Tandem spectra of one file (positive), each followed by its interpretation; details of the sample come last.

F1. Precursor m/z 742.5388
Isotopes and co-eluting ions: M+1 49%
601.5153 999 C39H69O4+
95.0851 54 C7H11+
265.2508 42 C18H33O+
81.0695 40
109.1006 36
121.1005 30
135.1161 28
263.2352 27
123.1161 23
97.1007 22
What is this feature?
PE 36:3, C41H76NO8P, [M+H]+; phosphatidylethanolamine by its class-specific fragments. tR 690 s. Collision energy 27.

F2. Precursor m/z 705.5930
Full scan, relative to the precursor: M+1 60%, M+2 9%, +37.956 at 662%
184.0721 999 C5H15NO4P+
185.0756 85
186.0764 35
546.5208 34
564.5353 29
86.0960 26
Annotation?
[M+H]+ of SM 34:0;O2, C39H81N2O6P (rule-based lipid annotation). tR 689 s. Collision energy 27.

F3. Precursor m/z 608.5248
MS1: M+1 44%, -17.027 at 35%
277.2142 999 C18H29O2+
203.1264 272 C10H19O4+
125.0953 249 C8H13O+
99.0799 241 C6H11O+
259.2037 235 C18H27O+
265.2509 233 C18H33O+
291.2297 181 C19H31O2+
95.0851 180 C7H11+
135.1160 165 C10H15+
97.1006 165 C7H13+
149.1316 161 C11H17+
161.1313 160 C12H17+
309.2402 160 C19H33O3+
121.1004 159 C9H13+
279.2296 158 C18H31O2+
81.0695 152 C6H9+
107.0850 135 C8H11+
139.1109 135 C9H15O+
241.1934 135 C18H25+
147.1158 130 C11H15+
151.1107 121 C10H15O+
109.1006 112 C8H13+
175.1470 108 C13H19+
93.0694 104 C7H9+
133.1003 102 C10H13+
83.0851 100 C6H11+
179.1421 97 C12H19O+
163.1109 85 C11H15O+
153.0901 83 C9H13O2+
123.1162 77 C9H15+
311.2563 71 C19H35O3+
159.1159 71 C12H15+
165.1265 69 C11H17O+
177.1261 68 C12H17O+
135.0798 67 C9H11O+
173.1312 66 C13H17+
Which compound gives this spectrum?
Likely formula C37H66O5 ([M+NH4]+, ion C37H70NO5+). Confidence 0.82. tR 683 s. Collision energy 27.

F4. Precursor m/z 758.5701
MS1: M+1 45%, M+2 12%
184.0721 999 C5H15NO4P+
86.0960 27
Best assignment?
[M+H]+ of PC 34:2, C42H80NO8P. Confidence 0.99. tR 685 s. Collision energy 27.

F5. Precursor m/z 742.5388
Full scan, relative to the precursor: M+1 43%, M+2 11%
601.5153 999 C39H69O4+
95.0851 55 C7H11+
81.0695 38
265.2509 38
109.1007 36
121.1005 29
263.2353 26
135.1161 26
123.1162 22
97.1008 21
Best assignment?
PE 36:3, C41H76NO8P, [M+H]+; phosphatidylethanolamine by its class-specific fragments. tR 683 s. Collision energy 27.

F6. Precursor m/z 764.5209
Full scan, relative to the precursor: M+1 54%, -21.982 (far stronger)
623.4968 999 C39H68NaO4+
164.0072 842 C2H8NNaO4P+
601.5148 431
120.9654 349
721.4730 254 C39H71NaO8P+ loss of C2H5N
184.0721 137
579.5300 49
575.4974 46 C35H68NaO4+
578.5187 42
641.5052 41
439.2186 27
441.2346 27
145.9967 23
601.5696 22
81.0694 21
Which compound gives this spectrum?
Ion formula C41H76NNaO8P+; adduct and structure open. Class: Glycerophospholipids. Confidence 0.98. tR 686 s. Collision energy 27.

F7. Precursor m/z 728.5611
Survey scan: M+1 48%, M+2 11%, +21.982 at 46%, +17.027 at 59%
208.2046 999 C14H26N+
587.5365 973 C39H71O3+
236.2357 412 C16H30N+
97.1007 304 C7H13+
336.2592 275
338.2749 271
83.0851 241 C6H11+
548.5365 178 C36H70NO2+
111.1163 172 C8H15+
95.0851 171 C7H11+
337.2666 171
335.2558 163 C21H35O3+
339.2776 153
81.0695 134 C6H9+
109.1006 122 C8H13+
184.0721 94 C5H15NO4P+
226.2151 90 C14H28NO+
530.5261 89 C36H68NO+
393.2934 82
391.2775 78
196.2047 72 C13H26N+
123.1161 71 C9H15+
135.1161 67 C10H15+
121.1005 66 C9H13+
710.5886 65
307.2978 64 C21H39O+
392.2877 63
306.2764 60 C20H36NO+
125.1317 54 C9H17+
390.2741 51 C20H41NO4P+
394.2961 50
85.1008 48 C6H13+
149.1316 44 C11H17+
532.5412 42 C36H70NO+
518.5261 40 C35H68NO+
93.0694 38
Best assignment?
Ion formula C41H79NO7P+; adduct and structure open. Confidence 0.99. tR 687 s. Collision energy 27.

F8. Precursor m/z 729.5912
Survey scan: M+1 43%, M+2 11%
184.0723 999 C5H15NO4P+
86.0961 27
Best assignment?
[M+H]+ of SM 36:2;O2, C41H81N2O6P. Confidence 0.97. tR 684 s. Collision energy 27.

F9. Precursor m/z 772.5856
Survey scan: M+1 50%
184.0722 999 C5H15NO4P+
86.0960 28
What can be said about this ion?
Likely formula C43H82NO8P ([M+H]+, ion C43H83NO8P+). Confidence 0.99. tR 688 s. Collision energy 27.

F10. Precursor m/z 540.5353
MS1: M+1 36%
540.5315 999 C34H70NO3+ (precursor)
256.2617 210 C16H34NO+
311.2923 166 C20H39O2+
284.2928 89 C18H38NO+
283.2612 66 C18H35O2+
312.3235 9 C20H42NO+
274.2724 9 C16H36NO2+
255.2304 7
237.2389 6
Which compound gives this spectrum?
Ion formula C34H70NO3+; adduct and structure open. Confidence 0.99. tR 683 s. Collision energy 27.

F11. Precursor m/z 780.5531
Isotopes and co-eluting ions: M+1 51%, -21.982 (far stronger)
597.4816 999
146.9809 654 C2H5NaO4P+
721.4735 323 C39H71NaO8P+ loss of C3H9N
575.4999 279
780.5468 213 C42H80NNaO8P+ (precursor)
184.0721 175
86.0960 158 C5H12N+
465.2342 41 C23H39NaO6P+
Best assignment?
Likely formula C42H80NO8P ([M+Na]+, ion C42H80NNaO8P+). Confidence 0.99. tR 683 s. Collision energy 27.

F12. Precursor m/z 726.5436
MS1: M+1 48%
337.2714 999 C21H37O3+
335.2559 772 C21H35O3+
390.2743 277 C20H41NO4P+
392.2899 223 C20H43NO4P+
95.0851 125 C7H11+
81.0695 97 C6H9+
109.1006 81 C8H13+
121.1005 66 C9H13+
292.2979 64 C20H38N+
294.3136 56 C20H40N+
135.1161 54 C10H15+
307.2974 52 C21H39O+
107.0850 46 C8H11+
93.0695 45 C7H9+
585.5209 43 C39H69O3+
123.1161 43 C9H15+
97.1007 38
133.1004 37
83.0852 34
149.1316 33
263.2352 31
147.1160 28
119.0849 28
161.1315 27
97.0643 25
305.2819 20
What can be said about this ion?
Ion formula C41H77NO7P+; adduct and structure open. Confidence 0.98. tR 687 s. Collision energy 27.

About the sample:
Sample origin: Helicoverpa armigera
Instrument: Thermo Fusion Tribrid Orbitrap
Study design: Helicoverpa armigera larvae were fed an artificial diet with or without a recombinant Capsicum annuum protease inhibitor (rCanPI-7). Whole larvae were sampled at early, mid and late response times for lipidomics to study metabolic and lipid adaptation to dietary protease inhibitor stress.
Material: whole larvae
Medium: artificial diet
Method: positive mode
Time: mid response (12-24 h)
Treatment: artificial diet (control)
Data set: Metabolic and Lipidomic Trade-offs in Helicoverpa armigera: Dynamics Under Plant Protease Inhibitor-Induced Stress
